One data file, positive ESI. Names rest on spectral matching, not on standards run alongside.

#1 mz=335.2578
79.0545, 20 = C6H7+; 81.0701, 55 = C6H9+; 83.0492, 2
83.0858, 7 = C6H11+; 85.0648, 2; 91.0543, 11 = C7H7+
93.0700, 31 = C7H9+; 95.0492, 3 = C6H7O+; 95.0856, 52 = C7H11+
97.0647, 2; 97.1013, 4 = C7H13+; 105.0700, 11 = C8H9+
107.0856, 21 = C8H11+; 109.0649, 2 = C7H9O+; 109.1013, 26 = C8H13+
117.0698, 4 = C9H9+; 119.0857, 9 = C9H11+; 121.1012, 19 = C9H13+
123.1169, 11 = C9H15+; 131.0856, 8 = C10H11+; 133.1013, 11 = C10H13+
135.1169, 17 = C10H15+; 137.1325, 2 = C10H17+; 145.1013, 9 = C11H13+
147.1169, 9 = C11H15+; 149.1327, 11 = C11H17+; 159.1170, 7 = C12H15+
161.1328, 7 = C12H17+; 163.1481, 5 = C12H19+; 173.1325, 6 = C13H17+
175.1479, 2; 187.1482, 5 = C14H19+; 201.1636, 2
243.2111, 10 = C18H27+ loss of C3H8O3; 261.2215, 12 = C18H29O+ loss of C3H6O2; 335.2578, 100 = precursor
ID: Ion formula C21H35O3+; adduct and structure open. (p = 1.00). tR 785 s.

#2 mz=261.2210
71.0859, 4 = C5H11+; 79.0545, 17 = C6H7+; 81.0701, 33 = C6H9+
83.0857, 5 = C6H11+; 91.0542, 12 = C7H7+; 93.0700, 23 = C7H9+
95.0856, 29 = C7H11+; 105.0699, 12 = C8H9+; 107.0856, 18 = C8H11+
109.1013, 16 = C8H13+; 117.0699, 5 = C9H9+; 119.0857, 10 = C9H11+
121.1013, 25 = C9H13+; 123.1168, 6 = C9H15+; 131.0856, 11 = C10H11+
133.1013, 9 = C10H13+; 135.1169, 21 = C10H15+; 137.1325, 7 = C10H17+
145.1013, 11 = C11H13+; 147.1169, 11 = C11H15+; 149.0962, 4 = C10H13O+
149.1327, 14 = C11H17+; 151.1483, 3 = C11H19+; 159.1170, 10 = C12H15+
161.1327, 11 = C12H17+; 163.1120, 7 = C11H15O+ loss of C7H14; 163.1483, 10 = C12H19+ loss of C6H10O
173.1327, 8 = C13H17+ loss of C5H12O; 175.1485, 6 = C13H19+ loss of C5H10O; 177.1279, 3 = C12H17O+ loss of C6H12
177.1637, 5 = C13H21+ loss of C5H8O; 187.1484, 7 = C14H19+ loss of C4H10O; 201.1637, 4 = C15H21+ loss of C3H8O
233.2265, 9 = C17H29+ loss of CO; 243.2108, 48 = C18H27+ loss of H2O; 261.2212, 100 = precursor
ID: Ion formula C18H29O+; adduct and structure open. Likely class: Fatty Acyls. (p = 1.00). tR 785 s.

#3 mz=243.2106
79.0544, 6 = C6H7+; 81.0701, 8 = C6H9+; 83.0859, 2 = C6H11+
91.0543, 9 = C7H7+; 93.0699, 7 = C7H9+; 95.0856, 8 = C7H11+
105.0699, 11 = C8H9+; 107.0857, 6 = C8H11+; 109.1014, 6 = C8H13+
117.0699, 9 = C9H9+; 119.0856, 11 = C9H11+; 121.1012, 7 = C9H13+
123.1167, 2 = C9H15+; 131.0856, 19 = C10H11+; 133.1012, 9 = C10H13+
135.1169, 6 = C10H15+; 145.1013, 19 = C11H13+ loss of C7H14; 147.1169, 12 = C11H15+ loss of C7H12
149.1324, 3 = C11H17+ loss of C7H10; 159.1170, 16 = C12H15+ loss of C6H12; 161.1327, 12 = C12H17+ loss of C6H10
163.1483, 2 = C12H19+ loss of C6H8; 171.1170, 1 = C13H15+ loss of C5H12; 173.1326, 16 = C13H17+ loss of C5H10
175.1482, 4 = C13H19+ loss of C5H8; 187.1483, 11 = C14H19+ loss of C4H8; 189.1636, 1
201.1639, 7 = C15H21+ loss of C3H6; 215.1799, 2 = C16H23+ loss of C2H4; 243.2108, 100 = precursor
ID: Ion formula C18H27+; adduct and structure open. (p = 1.00). tR 785 s.
Candidates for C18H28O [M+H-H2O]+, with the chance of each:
CCC=CCC=CCC=CC=CC(O)CC=CCC (in silico) 4%
CCC=CCC=CC=CC(O)CC=CCC=CCC (in silico) 3%
CCC=CCC=CCC=CCC=CC=CC(O)CC (in silico) 3%
something else 90%

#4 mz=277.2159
79.0544, 44 = C6H7+; 81.0701, 41 = C6H9+; 83.0856, 11 = C6H11+
91.0543, 28 = C7H7+; 93.0700, 77 = C7H9+; 95.0492, 9 = C6H7O+
95.0856, 29 = C7H11+; 105.0700, 25 = C8H9+; 107.0855, 46 = C8H11+
109.1012, 12 = C8H13+; 119.0856, 27 = C9H11+; 121.1013, 36 = C9H13+
123.1169, 6 = C9H15+; 131.0857, 9 = C10H11+; 133.1013, 27 = C10H13+
135.1168, 30 = C10H15+; 143.0857, 5 = C11H11+; 145.1013, 7 = C11H13+
147.1169, 28 = C11H15+; 149.1326, 29 = C11H17+; 157.1014, 5
159.1168, 5 = C12H15+; 161.1326, 16 = C12H17+; 163.1481, 10 = C12H19+
171.1170, 8; 175.1122, 6 = C12H15O+; 175.1486, 9 = C13H19+
185.1331, 5; 189.1274, 5 = C13H17O+ loss of C5H12O; 207.1378, 7 = C13H19O2+ loss of C5H10
217.1953, 8 = C16H25+ loss of C2H4O2; 221.1534, 6 = C14H21O2+ loss of C4H8; 231.2105, 13 = C17H27+ loss of CH2O2
241.1953, 9 = C18H25+ loss of 2 H2O; 259.2058, 10 = C18H27O+ loss of H2O; 277.2160, 100 = precursor
ID: Ion formula C18H29O2+; adduct and structure open. (p = 1.00). tR 786 s.

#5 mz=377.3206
79.0543, 9 = C6H7+; 81.0700, 73 = C6H9+; 83.0857, 80 = C6H11+
93.0699, 11 = C7H9+; 95.0855, 21 = C7H11+; 105.0699, 8 = C8H9+
107.0855, 15 = C8H11+; 109.1012, 24 = C8H13+; 121.1010, 11 = C9H13+
123.1168, 9 = C9H15+; 125.1325, 22 = C9H17+; 131.0856, 9 = C10H11+
143.0855, 12 = C11H11+; 145.1012, 8 = C11H13+; 155.0856, 15 = C12H11+
157.1013, 30 = C12H13+; 159.1168, 7 = C12H15+; 171.1172, 10 = C13H15+
181.1016, 7 = C14H13+; 183.1169, 33 = C14H15+; 185.1323, 8 = C14H17+
195.1170, 9 = C15H15+; 197.1325, 15 = C15H17+; 199.1483, 15 = C15H19+
209.1325, 12 = C16H17+; 211.1483, 18 = C16H19+; 213.1638, 12 = C16H21+
223.1482, 9 = C17H19+; 225.1639, 13 = C17H21+; 237.1640, 20 = C18H21+
251.1793, 49 = C19H23+; 252.1872, 31 = C19H24+•; 253.1949, 33 = C19H25+
293.2258, 32 = C22H29+ loss of C6H12; 307.2422, 8 = C23H31+ loss of C5H10; 377.3205, 100 = precursor
ID: Ion formula C28H41+; adduct and structure open. (p = 0.94). tR 789 s.
Candidates, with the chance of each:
CC(C)C(C)C=CC(C)C1CCC2C3=CC=C4C=CCCC4(C)C3=CCC21C as [M+H]+ 10%
1alpha-hydroxyvitamin D2, C=C1C(=CC=C2CCCC3(C)C2CCC3C(C)C=CC(C)C(C)C)CC(O)CC1O as [M+H-2H2O]+ 3%
something else 87%

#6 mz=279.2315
79.0544, 20 = C6H7+; 81.0700, 100 = C6H9+; 83.0857, 13 = C6H11+
91.0542, 6 = C7H7+; 93.0699, 29 = C7H9+; 95.0855, 93 = C7H11+
97.0649, 4 = C6H9O+; 97.1012, 7 = C7H13+; 105.0700, 5 = C8H9+
107.0855, 23 = C8H11+; 109.1012, 34 = C8H13+; 119.0856, 4 = C9H11+
121.1012, 25 = C9H13+; 123.1169, 14 = C9H15+; 131.0855, 9 = C10H11+
133.1013, 6 = C10H13+; 135.1169, 21 = C10H15+; 137.1326, 12 = C10H17+
145.1011, 4 = C11H13+; 147.1169, 5 = C11H15+; 149.0962, 5 = C10H13O+
149.1326, 12 = C11H17+; 151.1481, 8 = C11H19+; 159.1171, 8
163.1116, 5 = C11H15O+; 163.1484, 6 = C12H19+; 167.1435, 5
173.1327, 9; 177.1274, 7 = C12H17O+; 195.1381, 5 = C12H19O2+ loss of C6H12
209.1536, 5 = C13H21O2+ loss of C5H10; 219.0575, 5; 233.2267, 11
243.2106, 9 = C18H27+ loss of 2 H2O; 261.2212, 9 = C18H29O+ loss of H2O; 279.2318, 30 = precursor
ID: Lipid FA 18:3 (C18H30O2, [M+H]+), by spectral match. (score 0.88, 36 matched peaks). tR 792 s.

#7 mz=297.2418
71.0859, 6 = C5H11+; 79.0544, 43 = C6H7+; 81.0700, 75 = C6H9+
83.0857, 54 = C6H11+; 91.0540, 9 = C7H7+; 93.0699, 75 = C7H9+
95.0855, 84 = C7H11+; 97.0648, 8 = C6H9O+; 97.1012, 21 = C7H13+
105.0697, 8 = C8H9+; 107.0855, 56 = C8H11+; 109.1012, 41 = C8H13+
111.0807, 8 = C7H11O+; 119.0858, 6 = C9H11+; 121.1012, 100 = C9H13+
123.1167, 15 = C9H15+; 131.0854, 7 = C10H11+; 133.1013, 6 = C10H13+
135.1168, 70 = C10H15+; 137.1325, 18 = C10H17+; 145.1015, 6 = C11H13+
147.1171, 7 = C11H15+; 149.0960, 5 = C10H13O+; 149.1326, 34 = C11H17+
151.1480, 13 = C11H19+; 153.0908, 7 = C9H13O2+; 159.1169, 6 = C12H15+
161.1323, 6 = C12H17+; 163.1483, 10 = C12H19+; 167.1430, 25 = C11H19O+
173.1328, 5; 177.1638, 6 = C13H21+; 233.2263, 80 = C17H29+ loss of CH2O2 + H2O
243.2109, 29 = C18H27+ loss of 3 H2O; 261.2212, 27 = C18H29O+ loss of 2 H2O; 279.2312, 15 = C18H31O2+ loss of H2O
ID: Ion formula C18H33O3+; adduct and structure open. (p = 1.00). tR 795 s.

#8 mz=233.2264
79.0544, 37 = C6H7+; 81.0700, 67 = C6H9+; 83.0856, 9 = C6H11+
91.0541, 4 = C7H7+; 93.0699, 58 = C7H9+; 95.0493, 2
95.0855, 65 = C7H11+; 97.1012, 4 = C7H13+; 107.0855, 32 = C8H11+
109.1012, 22 = C8H13+; 121.1012, 100 = C9H13+; 123.1168, 7 = C9H15+
135.1168, 87 = C10H15+ loss of C7H14; 137.1324, 10 = C10H17+ loss of C7H12; 149.1326, 25 = C11H17+ loss of C6H12
151.1482, 13 = C11H19+ loss of C6H10; 163.1481, 6 = C12H19+ loss of C5H10; 165.1639, 3
177.1639, 4; 191.1791, 5 = C14H23+ loss of C3H6; 233.2264, 81 = precursor
ID: Ion formula C17H29+; adduct and structure open. (p = 1.00). tR 795 s.

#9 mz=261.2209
71.0859, 3 = C5H11+; 79.0544, 17 = C6H7+; 81.0700, 34 = C6H9+
83.0857, 5 = C6H11+; 91.0542, 11 = C7H7+; 93.0699, 23 = C7H9+
95.0493, 3 = C6H7O+; 95.0855, 29 = C7H11+; 105.0699, 11 = C8H9+
107.0855, 16 = C8H11+; 109.1012, 16 = C8H13+; 117.0699, 5 = C9H9+
119.0856, 11 = C9H11+; 121.1012, 25 = C9H13+; 123.1168, 6 = C9H15+
131.0855, 10 = C10H11+; 133.1011, 10 = C10H13+; 135.1168, 22 = C10H15+
137.1324, 7 = C10H17+; 145.1012, 12 = C11H13+; 147.1169, 11 = C11H15+
149.0963, 4 = C10H13O+; 149.1326, 14 = C11H17+; 151.1481, 4 = C11H19+
159.1169, 10 = C12H15+; 161.1325, 11 = C12H17+; 163.1118, 8 = C11H15O+ loss of C7H14
163.1483, 8 = C12H19+ loss of C6H10O; 173.1325, 9 = C13H17+ loss of C5H12O; 175.1483, 5 = C13H19+ loss of C5H10O
177.1640, 5 = C13H21+ loss of C5H8O; 187.1482, 7 = C14H19+ loss of C4H10O; 201.1635, 4 = C15H21+ loss of C3H8O
233.2265, 8 = C17H29+ loss of CO; 243.2107, 45 = C18H27+ loss of H2O; 261.2211, 100 = precursor
ID: Ion formula C18H29O+; adduct and structure open. Likely class: Fatty Acyls. (p = 1.00) Possibly an in-source product of scan 7. tR 795 s.

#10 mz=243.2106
79.0544, 6 = C6H7+; 81.0700, 9 = C6H9+; 83.0856, 2 = C6H11+
91.0543, 11 = C7H7+; 93.0699, 7 = C7H9+; 95.0855, 9 = C7H11+
105.0699, 12 = C8H9+; 107.0855, 5 = C8H11+; 109.1012, 7 = C8H13+
117.0698, 8 = C9H9+; 119.0856, 9 = C9H11+; 121.1012, 7 = C9H13+
123.1167, 2 = C9H15+; 131.0855, 21 = C10H11+; 133.1012, 9 = C10H13+
135.1168, 6 = C10H15+; 143.0853, 1; 145.1012, 19 = C11H13+ loss of C7H14
147.1169, 12 = C11H15+ loss of C7H12; 149.1327, 3 = C11H17+ loss of C7H10; 157.1015, 1
159.1169, 19 = C12H15+ loss of C6H12; 161.1326, 12 = C12H17+ loss of C6H10; 163.1480, 1 = C12H19+ loss of C6H8
171.1170, 1 = C13H15+ loss of C5H12; 173.1326, 17 = C13H17+ loss of C5H10; 175.1481, 4 = C13H19+ loss of C5H8
177.1639, 1 = C13H21+ loss of C5H6; 187.1482, 13 = C14H19+ loss of C4H8; 201.1637, 6 = C15H21+ loss of C3H6
215.1794, 3 = C16H23+ loss of C2H4; 243.2107, 100 = precursor
ID: Ion formula C18H27+; adduct and structure open. (p = 1.00). tR 795 s.

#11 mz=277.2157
79.0544, 27 = C6H7+; 81.0700, 30 = C6H9+; 83.0856, 8 = C6H11+
91.0542, 21 = C7H7+; 93.0699, 57 = C7H9+; 95.0491, 7 = C6H7O+
95.0855, 25 = C7H11+; 105.0699, 22 = C8H9+; 107.0855, 34 = C8H11+
109.1012, 10 = C8H13+; 117.0699, 4 = C9H9+; 119.0856, 18 = C9H11+
121.1012, 29 = C9H13+; 123.1167, 5 = C9H15+; 129.0700, 4 = C10H9+
131.0855, 7 = C10H11+; 133.1012, 22 = C10H13+; 135.1169, 28 = C10H15+
145.1014, 5 = C11H13+; 147.0800, 4 = C10H11O+; 147.1169, 20 = C11H15+
149.1326, 22 = C11H17+; 157.1016, 5; 161.1326, 11 = C12H17+
163.1481, 11 = C12H19+; 171.1167, 8; 175.1119, 4 = C12H15O+
175.1478, 7 = C13H19+; 193.1223, 4 = C12H17O2+ loss of C6H12; 207.1385, 7 = C13H19O2+ loss of C5H10
217.1952, 9 = C16H25+ loss of C2H4O2; 221.1542, 5 = C14H21O2+ loss of C4H8; 231.2112, 7 = C17H27+ loss of CH2O2
241.1956, 7 = C18H25+ loss of 2 H2O; 259.2055, 10 = C18H27O+ loss of H2O; 277.2159, 100 = precursor
ID: Ion formula C18H29O2+; adduct and structure open. (p = 1.00). tR 796 s.

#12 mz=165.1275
72.9377, 2; 79.0544, 15 = C6H7+ loss of C5H10O; 81.0700, 45 = C6H9+ loss of C5H8O
83.0493, 7 = C5H7O+ loss of C6H10; 83.0605, 5; 85.0650, 2
91.0542, 19 = C7H7+ loss of C4H10O; 93.0699, 24 = C7H9+ loss of C4H8O; 95.0492, 5 = C6H7O+ loss of C5H10
95.0855, 18 = C7H11+ loss of C4H6O; 97.0648, 6 = C6H9O+ loss of C5H8; 105.0699, 42 = C8H9+ loss of C3H8O
107.0855, 20 = C8H11+ loss of C3H6O; 109.0647, 10 = C7H9O+ loss of C4H8; 109.1013, 6 = C8H13+ loss of C3H4O
113.9638, 3; 115.9640, 5; 116.9718, 3
119.0856, 36 = C9H11+ loss of C2H6O; 121.1012, 43 = C9H13+ loss of C2H4O; 123.0805, 9 = C8H11O+ loss of C3H6
123.1168, 9 = C9H15+ loss of C2H2O; 124.0870, 2; 131.9740, 2
133.9747, 3; 137.0960, 3; 137.1325, 2
147.0440, 2; 147.1168, 93 = C11H15+ loss of H2O; 148.0870, 3
165.1274, 100 = precursor
ID: Ion formula C11H17O+; adduct and structure open. Likely class: Organooxygen compounds. (p = 1.00). tR 798 s.

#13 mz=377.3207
79.0544, 9 = C6H7+; 81.0701, 66 = C6H9+; 83.0857, 73 = C6H11+
93.0699, 7 = C7H9+; 95.0855, 19 = C7H11+; 105.0700, 8 = C8H9+
107.0856, 15 = C8H11+; 109.1013, 18 = C8H13+; 121.1013, 10 = C9H13+
123.1168, 10 = C9H15+; 125.1326, 25 = C9H17+; 131.0856, 7 = C10H11+
143.0856, 11 = C11H11+; 155.0857, 13 = C12H11+; 157.1014, 28 = C12H13+
159.1171, 8 = C12H15+; 169.1019, 6 = C13H13+; 171.1170, 6 = C13H15+
183.1169, 29 = C14H15+; 185.1326, 8 = C14H17+; 195.1171, 11 = C15H15+
197.1322, 13 = C15H17+; 199.1478, 12 = C15H19+; 209.1327, 11 = C16H17+
211.1481, 18 = C16H19+; 213.1640, 11 = C16H21+; 223.1490, 7 = C17H19+
225.1642, 13 = C17H21+; 237.1638, 14 = C18H21+; 251.1794, 45 = C19H23+
252.1871, 26 = C19H24+•; 253.1951, 31 = C19H25+; 283.2411, 6 = C21H31+ loss of C7H10
293.2261, 30 = C22H29+ loss of C6H12; 307.2406, 8; 377.3206, 100 = precursor
ID: Ion formula C28H41+; adduct and structure open. Likely class: Steroids and steroid derivatives. (p = 0.94). tR 798 s.
Candidates, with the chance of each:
CC(C)C(C)C=CC(C)C1CCC2C3=CC=C4C=CCCC4(C)C3=CCC21C as [M+H]+ 10%
1alpha-hydroxyvitamin D2, C=C1C(=CC=C2CCCC3(C)C2CCC3C(C)C=CC(C)C(C)C)CC(O)CC1O as [M+H-2H2O]+ 3%
something else 87%

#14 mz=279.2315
79.0545, 25 = C6H7+; 81.0701, 100 = C6H9+; 83.0857, 17 = C6H11+
91.0542, 8 = C7H7+; 93.0700, 38 = C7H9+; 95.0856, 95 = C7H11+
97.0647, 5 = C6H9O+; 97.1012, 8 = C7H13+; 105.0699, 6 = C8H9+
107.0856, 29 = C8H11+; 109.1013, 30 = C8H13+; 119.0856, 6 = C9H11+
121.1012, 33 = C9H13+; 123.1169, 15 = C9H15+; 131.0855, 10 = C10H11+
133.1013, 7 = C10H13+; 135.1169, 27 = C10H15+; 137.1326, 13 = C10H17+
145.1014, 6 = C11H13+; 147.1170, 6 = C11H15+; 149.0234, 5
149.0961, 4 = C10H13O+; 149.1327, 14 = C11H17+; 151.1483, 8 = C11H19+
159.1171, 8; 163.1115, 5 = C11H15O+; 163.1480, 5 = C12H19+
167.1429, 8 = C11H19O+; 173.1328, 9; 177.1273, 5 = C12H17O+
209.1534, 4 = C13H21O2+ loss of C5H10; 219.0570, 6; 233.2264, 15 = C17H29+ loss of CH2O2
243.2109, 10 = C18H27+ loss of 2 H2O; 261.2212, 12 = C18H29O+ loss of H2O; 279.2316, 35 = precursor
ID: Ion formula C18H31O2+; adduct and structure open. Likely class: Fatty Acyls. (p = 1.00). tR 801 s.

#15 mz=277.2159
79.0544, 36 = C6H7+; 81.0701, 31 = C6H9+; 83.0857, 7 = C6H11+
91.0543, 22 = C7H7+; 93.0700, 65 = C7H9+; 95.0491, 8 = C6H7O+
95.0856, 28 = C7H11+; 105.0700, 21 = C8H9+; 107.0856, 39 = C8H11+
109.1012, 12 = C8H13+; 117.0701, 5 = C9H9+; 119.0857, 18 = C9H11+
121.1013, 36 = C9H13+; 123.1167, 6 = C9H15+; 129.0699, 5 = C10H9+
131.0855, 5 = C10H11+; 133.1013, 22 = C10H13+; 135.1169, 31 = C10H15+
145.1012, 7 = C11H13+; 147.1170, 21 = C11H15+; 149.1326, 21 = C11H17+
157.1016, 5; 161.0957, 5 = C11H13O+; 161.1329, 11 = C12H17+
163.1481, 10 = C12H19+; 171.1171, 8; 175.1122, 5 = C12H15O+
185.1330, 5; 189.1279, 5 = C13H17O+ loss of C5H12O; 207.1385, 8 = C13H19O2+ loss of C5H10
217.1954, 10 = C16H25+ loss of C2H4O2; 221.1537, 5 = C14H21O2+ loss of C4H8; 231.2108, 7 = C17H27+ loss of CH2O2
241.1951, 7 = C18H25+ loss of 2 H2O; 259.2055, 10 = C18H27O+ loss of H2O; 277.2161, 100 = precursor
ID: Ion formula C18H29O2+; adduct and structure open. (p = 1.00). tR 806 s.

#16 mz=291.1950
79.0545, 29 = C6H7+; 81.0701, 19 = C6H9+; 83.0857, 47 = C6H11+
91.0543, 79 = C7H7+; 93.0700, 51 = C7H9+; 95.0493, 11 = C6H7O+
95.0856, 76 = C7H11+; 105.0336, 9 = C7H5O+; 105.0700, 59 = C8H9+
107.0493, 36 = C7H7O+; 107.0856, 18 = C8H11+; 111.0804, 23 = C7H11O+
117.0700, 27 = C9H9+; 119.0492, 16 = C8H7O+; 119.0857, 40 = C9H11+
121.0649, 12 = C8H9O+; 121.1015, 14 = C9H13+; 125.1077, 10
129.0701, 13 = C10H9+; 131.0857, 25 = C10H11+; 132.0571, 8
133.0650, 36 = C9H9O+; 133.1013, 58 = C10H13+; 143.0857, 19 = C11H11+
145.1013, 36 = C11H13+; 146.0727, 23 = C10H10O+•; 157.1014, 24 = C12H13+
159.1171, 19 = C12H15+; 161.0963, 100 = C11H13O+; 171.1169, 20 = C13H15+
175.0970, 26; 185.1326, 8 = C14H17+; 227.1797, 18 = C17H23+ loss of CH2O2 + H2O
255.1741, 9 = C18H23O+ loss of 2 H2O; 273.1850, 58 = C18H25O2+ loss of H2O; 291.1960, 19 = precursor
ID: Ion C18H27O3+, likely [M+H]+ of C18H26O3; structure open. (p = 0.80). tR 807 s.

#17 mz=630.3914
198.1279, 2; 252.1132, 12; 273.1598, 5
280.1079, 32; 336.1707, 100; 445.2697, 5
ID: Unknown. tR 807 s.

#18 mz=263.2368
71.0858, 7 = C5H11+; 79.0545, 16 = C6H7+; 81.0701, 78 = C6H9+
83.0858, 15 = C6H11+; 85.1011, 4 = C6H13+; 91.0544, 15 = C7H7+
93.0699, 26 = C7H9+; 95.0856, 75 = C7H11+; 97.0648, 8 = C6H9O+
97.1012, 8 = C7H13+; 99.0804, 5 = C6H11O+; 105.0701, 13 = C8H9+
107.0857, 21 = C8H11+; 109.1013, 46 = C8H13+; 111.0801, 2
119.0856, 18 = C9H11+; 121.1014, 24 = C9H13+; 123.0803, 4 = C8H11O+
123.1170, 23 = C9H15+; 133.1014, 24 = C10H13+; 135.1169, 18 = C10H15+
137.0966, 4 = C9H13O+; 137.1329, 8 = C10H17+; 147.1171, 14 = C11H15+
149.1327, 14 = C11H17+; 151.1117, 3 = C10H15O+; 151.1479, 6 = C11H19+
161.1329, 17 = C12H17+; 163.1481, 13 = C12H19+; 165.1639, 9 = C12H21+ loss of C6H10O
175.1485, 12 = C13H19+ loss of C5H12O; 177.1635, 2; 179.1796, 4 = C13H23+ loss of C5H8O
189.1634, 6 = C14H21+ loss of C4H10O; 245.2264, 55 = C18H29+ loss of H2O; 263.2359, 100 = precursor
ID: Ion formula C18H31O+; adduct and structure open. Likely class: Fatty Acyls. (p = 1.00). tR 808 s.

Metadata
Sample origin: Ampelomyces
Instrument: Q Exactive
Preparation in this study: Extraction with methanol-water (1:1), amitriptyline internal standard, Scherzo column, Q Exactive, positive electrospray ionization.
Time: 24 h
Method: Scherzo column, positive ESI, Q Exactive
Extract: methanol-water (1:1)
Material: fungal Mycelia
Project: Tomato Endophyte Positive Mode
Tags: Tomato, Endophyte
